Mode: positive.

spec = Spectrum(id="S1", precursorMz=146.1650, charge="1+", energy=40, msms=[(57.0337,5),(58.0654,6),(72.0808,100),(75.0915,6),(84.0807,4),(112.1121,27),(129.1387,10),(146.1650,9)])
spermidine, C7H19N3, [M+H]+, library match (level 2). SMILES NCCCCNCCCN A positional isomer or stereoisomer could give the same spectrum. RT 1259 s.
Peak assignments: 58.0654: C3H8N+ loss of C4H12N2; 72.0808: C4H10N+ loss of C3H10N2; 75.0915: C3H11N2+ loss of C4H9N; 129.1387: C7H17N2+ loss of NH3; 146.1650: C7H20N3+ (precursor)

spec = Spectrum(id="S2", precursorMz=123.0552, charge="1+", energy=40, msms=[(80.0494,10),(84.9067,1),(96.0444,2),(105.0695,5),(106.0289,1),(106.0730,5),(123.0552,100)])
C6H6N2O, seen as [M+H]+; assigned to Nicotinamide, NC(=O)c1cccnc1. RT 1260 s.
Peak assignments: 80.0494: C5H6N+ loss of HNCO; 96.0444: C5H6NO+ loss of HCN; 106.0289: C6H4NO+ loss of NH3; 123.0552: C6H7N2O+ (precursor)
Structure candidates for C6H6N2O [M+H]+, most likely first: Nicotinamide, NC(=O)c1cccnc1, p=0.92; other, p=0.08

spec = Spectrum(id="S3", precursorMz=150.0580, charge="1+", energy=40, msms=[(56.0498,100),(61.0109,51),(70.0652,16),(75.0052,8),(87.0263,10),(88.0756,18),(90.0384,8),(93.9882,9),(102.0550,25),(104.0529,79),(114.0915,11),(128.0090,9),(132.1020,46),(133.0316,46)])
Level 3: C5H11NO2S | [M+H]+ | Methionine or isomer | CSCCC(N)C(=O)O. RT 1262 s.
Peak assignments: 56.0498: C3H6N+ loss of C2H6O2S; 61.0109: C2H5S+ loss of C3H7NO2; 70.0652: C4H8N+ loss of CH4O2S; 87.0263: C4H7S+ loss of CH5NO2; 102.0550: C4H8NO2+ loss of CH4S; 104.0529: C4H10NS+ loss of CH2O2; 133.0316: C5H9O2S+ loss of NH3

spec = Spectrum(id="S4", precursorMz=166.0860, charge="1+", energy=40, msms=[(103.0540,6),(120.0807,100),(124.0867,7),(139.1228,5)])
C9H11NO2, seen as [M+H]+; assigned to Phenylalanine, NC(Cc1ccccc1)C(=O)O. Likely class: Carboxylic acids and derivatives. RT 1269 s.
Peak assignments: 103.0540: C8H7+ loss of CH5NO2; 120.0807: C8H10N+ phenylalanine immonium
Structure candidates for C9H11NO2 [M+H]+, most likely first: Phenylalanine, NC(Cc1ccccc1)C(=O)O, p=0.94; other, p=0.06

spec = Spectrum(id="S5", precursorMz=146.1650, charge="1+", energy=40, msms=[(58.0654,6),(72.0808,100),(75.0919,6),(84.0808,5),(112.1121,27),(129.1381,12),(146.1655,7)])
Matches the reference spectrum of spermidine. Formula C7H19N3, ion [M+H]+, structure NCCCCNCCCN. Isomers are not excluded. RT 1271 s.
Peak assignments: 58.0654: C3H8N+ loss of C4H12N2; 72.0808: C4H10N+ loss of C3H10N2; 75.0919: C3H11N2+ loss of C4H9N; 129.1381: C7H17N2+ loss of NH3; 146.1655: C7H20N3+ (precursor)

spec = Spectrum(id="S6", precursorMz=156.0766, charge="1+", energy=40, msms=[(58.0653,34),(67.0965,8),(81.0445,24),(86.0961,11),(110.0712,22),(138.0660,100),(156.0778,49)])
Likely formula C6H9N3O2 ([M+H]+, ion C6H10N3O2+). RT 1271 s.
Peak assignments: 58.0653: C3H8N+ loss of C3H2N2O2; 81.0445: C4H5N2+ loss of C2H5NO2; 110.0712: C5H8N3+ loss of CH2O2; 138.0660: C6H8N3O+ loss of H2O; 156.0778: C6H10N3O2+ (precursor)

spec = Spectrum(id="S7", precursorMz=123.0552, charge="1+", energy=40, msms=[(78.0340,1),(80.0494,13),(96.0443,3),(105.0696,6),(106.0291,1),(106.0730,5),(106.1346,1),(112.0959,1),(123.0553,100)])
C6H6N2O, seen as [M+H]+; assigned to Nicotinamide, NC(=O)c1cccnc1. RT 1273 s.
Peak assignments: 78.0340: C5H4N+ loss of CH3NO; 80.0494: C5H6N+ loss of HNCO; 96.0443: C5H6NO+ loss of HCN; 106.0291: C6H4NO+ loss of NH3; 123.0553: C6H7N2O+ (precursor)
Structure candidates for C6H6N2O [M+H]+, most likely first: Nicotinamide, NC(=O)c1cccnc1, p=0.92; other, p=0.08

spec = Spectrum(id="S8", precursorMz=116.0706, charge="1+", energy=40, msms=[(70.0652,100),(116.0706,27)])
C5H9NO2, seen as [M+H]+; assigned to Proline, O=C(O)C1CCCN1. Likely class: Carboxylic acids and derivatives. RT 1275 s.
Peak assignments: 70.0652: C4H8N+ pyrrolinium (proline/pyrrolidine immonium); 116.0706: C5H10NO2+ (precursor)
Structure candidates for C5H9NO2 [M+H]+, most likely first: Proline, O=C(O)C1CCCN1, p=0.92; other, p=0.08

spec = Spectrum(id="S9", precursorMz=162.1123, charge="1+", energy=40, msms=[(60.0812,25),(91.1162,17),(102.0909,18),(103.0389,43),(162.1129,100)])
Ion formula C7H16NO3+; adduct and structure open. RT 1277 s.
Peak assignments: 60.0812: C3H10N+ loss of C4H6O3; 102.0909: C5H12NO+ loss of C2H4O2; 103.0389: C4H7O3+ loss of C3H9N; 162.1129: C7H16NO3+ (precursor)

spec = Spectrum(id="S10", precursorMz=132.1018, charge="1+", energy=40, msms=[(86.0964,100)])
Likely formula C6H13NO2 ([M+H]+, ion C6H14NO2+). Likely class: Carboxylic acids and derivatives. RT 1278 s.
Peak assignments: 86.0964: C5H12N+ loss of CH2O2
Structure candidates for C6H13NO2 [M+H]+, most likely first: Leucine, CC(C)CC(N)C(=O)O, p=0.28; Isoleucine, CCC(C)C(N)C(=O)O, p=0.08; other, p=0.64

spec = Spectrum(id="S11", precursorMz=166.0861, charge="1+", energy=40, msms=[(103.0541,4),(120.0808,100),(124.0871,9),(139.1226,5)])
[M+H]+ of Phenylalanine (C9H11NO2); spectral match. NC(Cc1ccccc1)C(=O)O A positional isomer or stereoisomer could give the same spectrum. (Organic acids and derivatives / Carboxylic acids and derivatives). RT 1282 s.
Peak assignments: 103.0541: C8H7+ loss of CH5NO2; 120.0808: C8H10N+ loss of CH2O2

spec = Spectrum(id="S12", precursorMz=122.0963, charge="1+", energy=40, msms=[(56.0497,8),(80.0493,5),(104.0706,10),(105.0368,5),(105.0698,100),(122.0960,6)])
Ion formula C8H12N+; adduct and structure open. Likely class: Benzene and substituted derivatives. RT 1282 s.
Peak assignments: 56.0497: C3H6N+ loss of C5H6; 80.0493: C5H6N+ loss of C3H6; 105.0698: C8H9+ loss of NH3; 122.0960: C8H12N+ (precursor)

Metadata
Organism or sample type: Mus musculus
Instrument: Thermo Q Exactive Orbitrap
Extract: 80% methanol
Material: T cells
Sample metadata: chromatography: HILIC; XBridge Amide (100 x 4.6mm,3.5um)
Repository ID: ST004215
